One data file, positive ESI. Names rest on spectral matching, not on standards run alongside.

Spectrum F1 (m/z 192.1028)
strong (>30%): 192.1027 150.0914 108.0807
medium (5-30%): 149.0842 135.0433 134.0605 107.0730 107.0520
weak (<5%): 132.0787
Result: Ion formula C11H14NO2+; adduct and structure open. Class: Pyridines and derivatives. Observed at 2.7 min.
Peak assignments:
- 192.1027 C11H14NO2+ precursor
- 150.0914 C9H12NO+ (loss of C2H2O)
- 149.0842 C9H11NO+•
- 134.0605 C8H8NO+ (loss of C3H6O)
- 108.0807 C7H10N+ (loss of C4H4O2)
- 107.0730 C7H9N+•

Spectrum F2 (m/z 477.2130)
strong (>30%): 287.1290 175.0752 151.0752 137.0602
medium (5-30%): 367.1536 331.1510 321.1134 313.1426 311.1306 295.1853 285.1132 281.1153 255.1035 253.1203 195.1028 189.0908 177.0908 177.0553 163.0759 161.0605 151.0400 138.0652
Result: Ion C25H33O9+, likely [M+H]+ of C25H32O9; structure open. Observed at 4.1 min.
Peak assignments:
- 311.1306 C19H19O4+
- 287.1290 C17H19O4+
- 285.1132 C17H17O4+
- 255.1035 C16H15O3+
- 195.1028 C11H15O3+
- 177.0553 C10H9O3+
- 163.0759 C10H11O2+
- 161.0605 C10H9O2+
- 151.0752 C9H11O2+
- 151.0400 C8H7O3+
- 137.0602 C8H9O2+

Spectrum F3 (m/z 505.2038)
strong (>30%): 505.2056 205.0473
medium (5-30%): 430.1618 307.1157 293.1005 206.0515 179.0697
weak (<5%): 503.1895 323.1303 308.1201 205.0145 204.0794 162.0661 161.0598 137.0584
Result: Ion C24H34NaO10+, likely [M+Na]+ of C24H34O10; structure open. Observed at 3.8 min.
Candidates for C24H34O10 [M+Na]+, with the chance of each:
- 0.12 COc1cc(CCCO)ccc1OC(CO)C(O)c1cc(OC)c(OC(CO)CO)c(OC)c1
- 0.07 COc1cc(CCCO)cc(OC(CO)C(O)c2cc(OC)c(OC(CO)CO)c(OC)c2)c1
- 0.04 COc1cc(C(O)C(CO)Oc2c(OC)cc(CCCO)cc2OC)ccc1OC(CO)CO
- 0.77 not listed
Peak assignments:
- 505.2056 C24H34NaO10+ precursor
- 307.1157 C14H20NaO6+
- 293.1005 C13H18NaO6+
- 205.0473 C9H10NaO4+
- 179.0697 C8H12NaO3+
- 161.0598 C10H9O2+
- 137.0584 C6H10NaO2+

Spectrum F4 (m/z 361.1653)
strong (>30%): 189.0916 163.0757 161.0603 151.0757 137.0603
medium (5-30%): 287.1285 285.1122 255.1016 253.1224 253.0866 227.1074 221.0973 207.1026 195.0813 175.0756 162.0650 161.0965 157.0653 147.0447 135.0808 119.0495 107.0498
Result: Ion formula C20H25O6+; adduct and structure open. Observed at 3.9 min.
Peak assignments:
- 287.1285 C17H19O4+ (loss of C3H6O2)
- 285.1122 C17H17O4+ (loss of C3H8O2)
- 255.1016 C16H15O3+
- 253.1224 C17H17O2+
- 227.1074 C15H15O2+
- 207.1026 C12H15O3+
- 195.0813 C14H11O+
- 189.0916 C12H13O2+
- 175.0756 C11H11O2+
- 163.0757 C10H11O2+
- 161.0965 C11H13O+
- 161.0603 C10H9O2+
- 157.0653 C11H9O+
- 151.0757 C9H11O2+
- 147.0447 C9H7O2+
- 137.0603 C8H9O2+
- 135.0808 C9H11O+
- 119.0495 C8H7O+
- 107.0498 C7H7O+

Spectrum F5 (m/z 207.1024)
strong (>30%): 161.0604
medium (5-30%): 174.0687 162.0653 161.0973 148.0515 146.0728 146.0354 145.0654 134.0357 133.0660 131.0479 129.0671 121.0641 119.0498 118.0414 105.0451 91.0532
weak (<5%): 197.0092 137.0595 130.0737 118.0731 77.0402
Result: Ion C12H15O3+, likely [M+H]+ of C12H14O3; structure open. Observed at 3.9 min.
Candidates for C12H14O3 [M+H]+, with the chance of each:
- 0.27 ethyl P-methoxycinnamate, CCOC(=O)C=Cc1ccc(OC)cc1
- 0.04 COc1ccc(C=CC(=O)CCO)cc1 (in silico)
- 0.69 not listed
Peak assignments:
- 161.0973 C11H13O+ (loss of CH2O2)
- 161.0604 C10H9O2+ (loss of C2H6O)
- 146.0728 C10H10O+•
- 145.0654 C10H9O+ (loss of C2H6O2)
- 137.0595 C8H9O2+ (loss of C4H6O)
- 133.0660 C9H9O+ (loss of C3H6O2)
- 119.0498 C8H7O+ (loss of C4H8O2)
- 118.0414 C8H6O+•

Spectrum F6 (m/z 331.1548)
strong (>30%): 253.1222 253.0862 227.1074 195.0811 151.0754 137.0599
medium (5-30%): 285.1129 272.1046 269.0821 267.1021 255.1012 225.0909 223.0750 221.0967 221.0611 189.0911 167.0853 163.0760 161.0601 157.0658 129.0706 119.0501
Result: Ion formula C19H23O5+; adduct and structure open. Observed at 3.8 min.
Peak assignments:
- 285.1129 C17H17O4+ (loss of C2H6O)
- 272.1046 C16H16O4+•
- 269.0821 C16H13O4+ (loss of C3H10O)
- 267.1021 C17H15O3+ (loss of C2H8O2)
- 253.0862 C16H13O3+ (loss of C3H10O2)
- 227.1074 C15H15O2+
- 221.0967 C16H13O+
- 195.0811 C14H11O+
- 189.0911 C12H13O2+
- 163.0760 C10H11O2+
- 161.0601 C10H9O2+
- 157.0658 C11H9O+
- 151.0754 C9H11O2+
- 137.0599 C8H9O2+
- 129.0706 C10H9+
- 119.0501 C8H7O+

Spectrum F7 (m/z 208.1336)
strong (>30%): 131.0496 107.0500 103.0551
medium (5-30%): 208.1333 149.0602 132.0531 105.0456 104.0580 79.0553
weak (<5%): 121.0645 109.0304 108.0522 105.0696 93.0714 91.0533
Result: [M+H]+ of C12H17NO2. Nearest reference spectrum Phenylalanine betaine, C[N+](C)(C)C(Cc1ccccc1)C(=O)[O-]; the fit is partial, so an isomer is as likely. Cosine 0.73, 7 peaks. Observed at 0.6 min.
Peak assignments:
- 208.1333 C12H18NO2+ precursor
- 131.0496 C9H7O+ (loss of C3H11NO)
- 107.0500 C7H7O+
- 103.0551 C8H7+
- 79.0553 C6H7+

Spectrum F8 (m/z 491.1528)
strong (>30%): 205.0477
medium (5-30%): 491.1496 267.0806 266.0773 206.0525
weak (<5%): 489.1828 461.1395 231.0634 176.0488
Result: Ion C22H28NaO11+, likely [M+Na]+ of C22H28O11; structure open. Observed at 3.4 min.
Candidates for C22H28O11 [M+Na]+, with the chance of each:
- 0.19 COc1cc(C(=O)C(CO)Oc2c(OC)cc(C(O)C(O)CO)cc2OC)cc(OC)c1O (in silico)
- 0.81 not listed
Peak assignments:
- 491.1496 C22H28NaO11+ precursor
- 266.0773 C11H15NaO6+•
- 205.0477 C9H10NaO4+

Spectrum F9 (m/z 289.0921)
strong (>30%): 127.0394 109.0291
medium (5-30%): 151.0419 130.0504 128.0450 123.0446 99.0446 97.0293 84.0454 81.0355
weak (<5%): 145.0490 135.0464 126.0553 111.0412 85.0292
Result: Ion formula C12H17O8+; adduct and structure open. Observed at 0.3 min.
Peak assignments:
- 127.0394 C6H7O3+
- 123.0446 C7H7O2+
- 109.0291 C6H5O2+
- 99.0446 C5H7O2+
- 97.0293 C5H5O2+
- 85.0292 C4H5O2+

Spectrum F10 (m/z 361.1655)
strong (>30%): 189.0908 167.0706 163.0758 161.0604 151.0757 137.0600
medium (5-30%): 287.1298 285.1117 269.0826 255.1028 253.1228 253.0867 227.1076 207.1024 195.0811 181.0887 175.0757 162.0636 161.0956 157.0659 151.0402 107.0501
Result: Ion formula C20H25O6+; adduct and structure open. Observed at 3.9 min.
Peak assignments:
- 287.1298 C17H19O4+ (loss of C3H6O2)
- 255.1028 C16H15O3+
- 253.1228 C17H17O2+
- 227.1076 C15H15O2+
- 207.1024 C12H15O3+
- 195.0811 C14H11O+
- 175.0757 C11H11O2+
- 167.0706 C9H11O3+
- 163.0758 C10H11O2+
- 161.0604 C10H9O2+
- 157.0659 C11H9O+
- 151.0757 C9H11O2+
- 151.0402 C8H7O3+
- 137.0600 C8H9O2+
- 107.0501 C7H7O+

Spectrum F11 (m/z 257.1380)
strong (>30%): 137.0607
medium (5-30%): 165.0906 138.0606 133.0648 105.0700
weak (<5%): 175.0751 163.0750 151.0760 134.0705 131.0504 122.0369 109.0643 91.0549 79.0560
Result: Ion C13H21O5+, likely [M+H]+ of C13H20O5; structure open. Observed at 3.1 min.
Candidates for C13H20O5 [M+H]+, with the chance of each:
- 0.50 2-[4-(3-Hydroxypropyl)-2-methoxyphenoxy]-1,3-propanediol, COc1cc(CCCO)ccc1OC(CO)CO
- 0.50 not listed
Peak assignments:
- 137.0607 C8H9O2+
- 133.0648 C9H9O+
- 105.0700 C8H9+

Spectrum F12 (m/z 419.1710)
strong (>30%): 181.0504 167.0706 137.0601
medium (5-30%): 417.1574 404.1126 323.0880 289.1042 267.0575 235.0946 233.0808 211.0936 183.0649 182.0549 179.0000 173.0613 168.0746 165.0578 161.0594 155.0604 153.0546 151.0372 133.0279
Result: Ion C22H27O8+, likely [M+H]+ of C22H26O8; structure open. Class: Furanoid lignans. Observed at 4.2 min.
Candidates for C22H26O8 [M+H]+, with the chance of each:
- 0.28 syringaresinol, COc1cc(C2OCC3C(c4cc(OC)c(O)c(OC)c4)OCC23)cc(OC)c1O
- 0.72 not listed
Peak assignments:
- 181.0504 C9H9O4+
- 173.0613 C11H9O2+
- 167.0706 C9H11O3+
- 153.0546 C8H9O3+
- 137.0601 C8H9O2+

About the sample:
Source given for the study: food metagenome
Mass spectrometer: maXis
This injection: food category: food_source_plant; method: C18 reverse phase UHPLC, ESI positive, Bruker maXis impact HD; extract: ethanol-water (19:1); material: Maple_syrup_100_maple; setting: solid material, frozen
Project: GFOP - Food - Beverage - Data set 1
